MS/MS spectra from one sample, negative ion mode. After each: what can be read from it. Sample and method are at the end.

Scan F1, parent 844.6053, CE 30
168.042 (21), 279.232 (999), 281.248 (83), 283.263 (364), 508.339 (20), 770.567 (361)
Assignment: Main product ions: 283.263 C18H35O2-, 279.232 C18H31O2-. [M+CH3COO]- of PC 18:0_18:2, C44H84NO8P (rule-based lipid annotation). It comes off at 349 s.

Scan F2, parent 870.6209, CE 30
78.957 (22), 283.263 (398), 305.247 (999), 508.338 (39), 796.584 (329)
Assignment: Fragments: 796.584 C45H83NO8P-, 305.247 C20H33O2-, 283.263 C18H35O2-. phosphatidylcholine; PC 18:0_20:3; C46H86NO8P; [M+CH3COO]-. Chain lengths come from the fragments; sn-positions and double-bond positions are open. It comes off at 356 s.

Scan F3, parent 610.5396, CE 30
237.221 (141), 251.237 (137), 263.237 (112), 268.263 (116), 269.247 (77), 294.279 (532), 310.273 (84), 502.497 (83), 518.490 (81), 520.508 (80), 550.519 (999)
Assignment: Main product ions: 550.519 C35H68NO3-, 294.279 C19H36NO-, 251.237 C17H31O-, 237.221 C16H29O-. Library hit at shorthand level: Cer 35:1;O2 | C35H69NO3 | [M+CH3COO]-. It comes off at 359 s.

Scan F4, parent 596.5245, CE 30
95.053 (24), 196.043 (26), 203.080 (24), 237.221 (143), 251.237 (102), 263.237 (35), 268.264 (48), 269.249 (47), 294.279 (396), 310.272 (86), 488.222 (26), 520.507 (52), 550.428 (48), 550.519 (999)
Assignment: Composition C36H70NO5-; not identified further. It comes off at 359 s.

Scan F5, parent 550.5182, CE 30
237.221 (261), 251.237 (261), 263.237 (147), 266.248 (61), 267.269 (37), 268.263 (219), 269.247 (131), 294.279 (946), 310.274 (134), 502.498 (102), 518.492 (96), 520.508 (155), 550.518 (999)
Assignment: Cer 35:1;O2, C35H69NO3, [M-H]- (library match). May be an in-source fragment of F3. It comes off at 360 s.

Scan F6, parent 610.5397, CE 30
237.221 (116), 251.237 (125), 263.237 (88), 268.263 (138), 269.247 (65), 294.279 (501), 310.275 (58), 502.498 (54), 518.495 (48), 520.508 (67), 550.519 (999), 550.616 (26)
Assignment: Fragment formulas: 550.519 C35H68NO3-, 294.279 C19H36NO-, 251.237 C17H31O-. Lipid Cer 35:1;O2 (C35H69NO3, [M+CH3COO]-), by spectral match. It comes off at 364 s.

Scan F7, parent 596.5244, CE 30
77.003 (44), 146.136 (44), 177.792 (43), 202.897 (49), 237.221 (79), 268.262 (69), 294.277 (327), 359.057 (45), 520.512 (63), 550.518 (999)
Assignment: Composition C36H70NO5-; not identified further. It comes off at 364 s.

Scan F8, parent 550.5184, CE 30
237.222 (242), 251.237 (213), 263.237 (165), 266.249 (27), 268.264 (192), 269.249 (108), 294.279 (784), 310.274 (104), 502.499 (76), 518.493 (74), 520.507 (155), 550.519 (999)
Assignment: Main product ions: 520.507 C34H66NO2-, 294.279 C19H36NO-, 268.264 C17H34NO-, 263.237 C18H31O-, 251.237 C17H31O-, 237.222 C16H29O-. [M-H]- of Cer 35:1;O2, C35H69NO3; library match, given at the level the spectrum supports. Co-elutes with F6, which gives this ion as a fragment: possibly formed in the source. It comes off at 365 s.

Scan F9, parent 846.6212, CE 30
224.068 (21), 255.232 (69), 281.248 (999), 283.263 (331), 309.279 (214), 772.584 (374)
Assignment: Main product ions: 772.584 C43H83NO8P-, 283.263 C18H35O2-, 281.248 C18H33O2-. [M+CH3COO]- of PC 18:0_18:1, C44H86NO8P (rule-based lipid annotation). It comes off at 372 s.

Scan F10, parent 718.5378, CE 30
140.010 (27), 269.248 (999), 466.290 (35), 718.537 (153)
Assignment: Likely formula C39H78NO8P ([M-H]-, ion C39H77NO8P-). It comes off at 376 s.

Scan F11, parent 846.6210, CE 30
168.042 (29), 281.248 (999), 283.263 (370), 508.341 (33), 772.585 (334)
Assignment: Assigned ions: 772.585 C43H83NO8P-, 283.263 C18H35O2-, 281.248 C18H33O2-. Lipid: PC 18:0_18:1 (C44H86NO8P, [M+CH3COO]-). It comes off at 377 s.

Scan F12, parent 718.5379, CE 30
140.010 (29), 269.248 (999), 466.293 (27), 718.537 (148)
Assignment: PE 17:0_17:0, C39H78NO8P, [M-H]-; phosphatidylethanolamine by its class-specific fragments. It comes off at 380 s.

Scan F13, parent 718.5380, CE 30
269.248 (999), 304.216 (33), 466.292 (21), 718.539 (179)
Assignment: phosphatidylethanolamine; PE 17:0_17:0; C39H78NO8P; [M-H]-. It comes off at 382 s.

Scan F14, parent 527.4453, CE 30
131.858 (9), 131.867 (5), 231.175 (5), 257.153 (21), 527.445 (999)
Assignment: Fragment formulas: 257.153 C17H21O2-, 231.175 C16H23O-. Likely formula C35H60O3 ([M-H]-, ion C35H59O3-). It comes off at 426 s.
Candidates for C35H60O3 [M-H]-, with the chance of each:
- CCCCCCCCCCCCCCCCCCOC(=O)C=Cc1cc(C(C)(C)C)c(O)c(C(C)(C)C)c1 (45%)
- CCCCCCCCCCCCCCCCCCOC(=O)C=Cc1cc(C(C)(C)C)cc(C(C)(C)C)c1O (8%)
- octadecyl 2-(3,5-ditert-butyl-2-hydroxyphenyl)prop-2-enoate, C=C(C(=O)OCCCCCCCCCCCCCCCCCC)c1cc(C(C)(C)C)cc(C(C)(C)C)c1O (4%)
- something else (43%)

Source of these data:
Sample origin: Homo sapiens
Mass spectrometer: Thermo Q Exactive Plus Orbitrap
Preparation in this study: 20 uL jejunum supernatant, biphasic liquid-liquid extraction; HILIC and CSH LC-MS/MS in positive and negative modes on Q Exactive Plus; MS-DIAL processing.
Sample metadata: material: jejunum lumen supernatant; method: CSH, negative mode; time: time point 12; factor: Time point 12
Dataset: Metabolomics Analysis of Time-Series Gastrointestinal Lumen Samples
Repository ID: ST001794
